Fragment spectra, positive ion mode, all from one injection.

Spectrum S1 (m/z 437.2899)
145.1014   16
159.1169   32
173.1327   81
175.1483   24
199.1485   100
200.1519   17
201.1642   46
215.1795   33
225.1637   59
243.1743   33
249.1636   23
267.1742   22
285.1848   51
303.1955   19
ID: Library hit: Simvastatin acid; C25H40O6; [M+H]+; C(O)(CCC1C(C)C=CC2=CC(C)CC(OC(=O)C(C)(C)CC)C21)CC(O)CC(=O)O. tR 5.2 min.
Peak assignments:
145.1014 = C11H13+
159.1169 = C12H15+
173.1327 = C13H17+
175.1483 = C13H19+
199.1485 = C15H19+
201.1642 = C15H21+
215.1795 = C16H23+
225.1637 = C17H21+
243.1743 = C17H23O+
303.1955 = C19H27O3+

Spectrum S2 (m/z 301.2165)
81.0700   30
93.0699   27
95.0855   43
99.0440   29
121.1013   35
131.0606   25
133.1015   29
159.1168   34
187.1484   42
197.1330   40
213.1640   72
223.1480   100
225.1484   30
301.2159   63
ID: Ion formula C20H29O2+; adduct and structure open. Confidence 0.98. tR 4.3 min.
Peak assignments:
81.0700 = C6H9+
93.0699 = C7H9+
95.0855 = C7H11+
99.0440 = C5H7O2+
121.1013 = C9H13+
133.1015 = C10H13+
159.1168 = C12H15+
187.1484 = C14H19+
197.1330 = C15H17+
213.1640 = C16H21+ (C4H8O2 lost)
223.1480 = C17H19+ (C3H10O2 lost)
301.2159 = C20H29O2+ precursor
Candidates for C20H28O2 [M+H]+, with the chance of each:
C=C1CC23CCC1CC2C1(C=O)CCCC(C)(C=O)C1CC3, p=0.07
C=C(C)C1=CC2=CCC3C(C)(C(=O)O)CCCC3(C)C2CC1, p=0.04
none of these, p=0.89

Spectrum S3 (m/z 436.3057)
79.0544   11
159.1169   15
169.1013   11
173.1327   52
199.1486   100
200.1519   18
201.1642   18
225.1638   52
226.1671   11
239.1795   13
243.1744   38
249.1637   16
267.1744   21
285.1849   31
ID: Level 2: Simvastatin | C25H38O5 | [M+NH4]+ | CCC(C)(C)C(=O)OC1CC(C)C=C2C=CC(C)C(CCC3CC(O)CC(=O)O3)C21 A positional isomer or stereoisomer could give the same spectrum. tR 5.7 min.
Peak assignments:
79.0544 = C6H7+
159.1169 = C12H15+
169.1013 = C13H13+
173.1327 = C13H17+
199.1486 = C15H19+
201.1642 = C15H21+
225.1638 = C17H21+
239.1795 = C18H23+
243.1744 = C17H23O+

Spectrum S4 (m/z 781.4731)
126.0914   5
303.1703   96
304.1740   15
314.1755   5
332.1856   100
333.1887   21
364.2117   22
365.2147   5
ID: Not annotated. tR 4.4 min.

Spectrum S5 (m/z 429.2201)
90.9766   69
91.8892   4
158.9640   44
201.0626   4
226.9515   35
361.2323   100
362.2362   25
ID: Unknown. tR 5.1 min.

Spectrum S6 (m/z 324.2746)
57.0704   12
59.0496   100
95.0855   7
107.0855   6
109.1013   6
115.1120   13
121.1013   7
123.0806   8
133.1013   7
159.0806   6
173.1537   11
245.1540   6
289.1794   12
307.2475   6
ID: Ion C16H38NO5+, likely [M+NH4]+ of C16H34O5; structure open. Likely class: Organooxygen compounds. Confidence 0.94. tR 4.5 min.
Peak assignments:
57.0704 = C4H9+
59.0496 = C3H7O+
95.0855 = C7H11+
107.0855 = C8H11+
109.1013 = C8H13+
115.1120 = C7H15O+
121.1013 = C9H13+
123.0806 = C8H11O+
133.1013 = C10H13+
173.1537 = C10H21O2+
307.2475 = C16H35O5+ (NH3 lost)
Candidates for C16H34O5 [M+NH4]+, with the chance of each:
3-[3-[3-(3-butoxypropoxy)propoxy]propoxy]propan-1-ol, CCCCOCCCOCCCOCCCOCCCO, p=0.30
CCCCOCC(C)OCC(C)OCC(C)OCC(C)O, p=0.20
2-[2-[2-(2-butoxypropoxy)propoxy]propoxy]propan-1-ol, CCCCOC(C)COC(C)COC(C)COC(C)CO, p=0.03
none of these, p=0.47

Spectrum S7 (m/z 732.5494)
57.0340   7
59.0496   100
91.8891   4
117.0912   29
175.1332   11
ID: C36H74O13, seen as [M+NH4]+; assigned to PPG (12), CC(O)COC(C)COC(C)COC(C)COC(C)COC(C)COC(C)COC(C)COC(C)COC(C)COC(C)COC(C)CO. Confidence 0.92. tR 5.0 min.
Peak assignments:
57.0340 = C3H5O+
59.0496 = C3H7O+
117.0912 = C6H13O2+
175.1332 = C9H19O3+
Candidates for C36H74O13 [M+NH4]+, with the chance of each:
PPG (12), CC(O)COC(C)COC(C)COC(C)COC(C)COC(C)COC(C)COC(C)COC(C)COC(C)COC(C)COC(C)CO, p=0.92
none of these, p=0.08

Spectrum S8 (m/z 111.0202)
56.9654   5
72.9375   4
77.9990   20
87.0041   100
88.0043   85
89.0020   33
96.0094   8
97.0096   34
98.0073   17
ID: Not annotated. tR 5.6 min.

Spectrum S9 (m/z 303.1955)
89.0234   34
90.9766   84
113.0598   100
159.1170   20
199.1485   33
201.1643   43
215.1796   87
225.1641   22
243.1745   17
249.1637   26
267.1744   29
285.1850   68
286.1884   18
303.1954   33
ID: Ion formula C19H27O3+; adduct and structure open. Confidence 1.00. tR 5.3 min.
Peak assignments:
89.0234 = C3H5O3+
113.0598 = C6H9O2+
159.1170 = C12H15+
199.1485 = C15H19+
201.1643 = C15H21+
215.1796 = C16H23+ (C3H4O3 lost)
225.1641 = C17H21+ (C2H6O3 lost)
243.1745 = C17H23O+ (C2H4O2 lost)
249.1637 = C19H21+ (3 H2O lost)
267.1744 = C19H23O+ (2 H2O lost)
285.1850 = C19H25O2+ (H2O lost)
303.1954 = C19H27O3+ precursor

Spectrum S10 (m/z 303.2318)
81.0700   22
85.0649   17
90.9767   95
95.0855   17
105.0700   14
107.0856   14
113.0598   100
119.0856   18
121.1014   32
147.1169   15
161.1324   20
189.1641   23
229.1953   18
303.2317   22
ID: Ion formula C20H31O2+; adduct and structure open. Confidence 1.00. tR 5.4 min.
Peak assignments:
81.0700 = C6H9+
85.0649 = C5H9O+
95.0855 = C7H11+
105.0700 = C8H9+
107.0856 = C8H11+
113.0598 = C6H9O2+
119.0856 = C9H11+
121.1014 = C9H13+
147.1169 = C11H15+
161.1324 = C12H17+
189.1641 = C14H21+
229.1953 = C17H25+ (C3H6O2 lost)
303.2317 = C20H31O2+ precursor

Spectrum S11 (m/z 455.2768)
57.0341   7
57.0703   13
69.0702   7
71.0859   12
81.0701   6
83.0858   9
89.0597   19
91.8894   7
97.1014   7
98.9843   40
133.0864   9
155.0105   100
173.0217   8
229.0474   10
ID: Ion C21H44O8P+, likely [M+H]+ of C21H43O8P; structure open. Confidence 0.94. tR 5.4 min.
Peak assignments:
57.0341 = C3H5O+
57.0703 = C4H9+
69.0702 = C5H9+
71.0859 = C5H11+
81.0701 = C6H9+
83.0858 = C6H11+
89.0597 = C4H9O2+
97.1014 = C7H13+
98.9843 = H4O4P+
133.0864 = C6H13O3+
155.0105 = C3H8O5P+
173.0217 = C3H10O6P+
229.0474 = C6H14O7P+
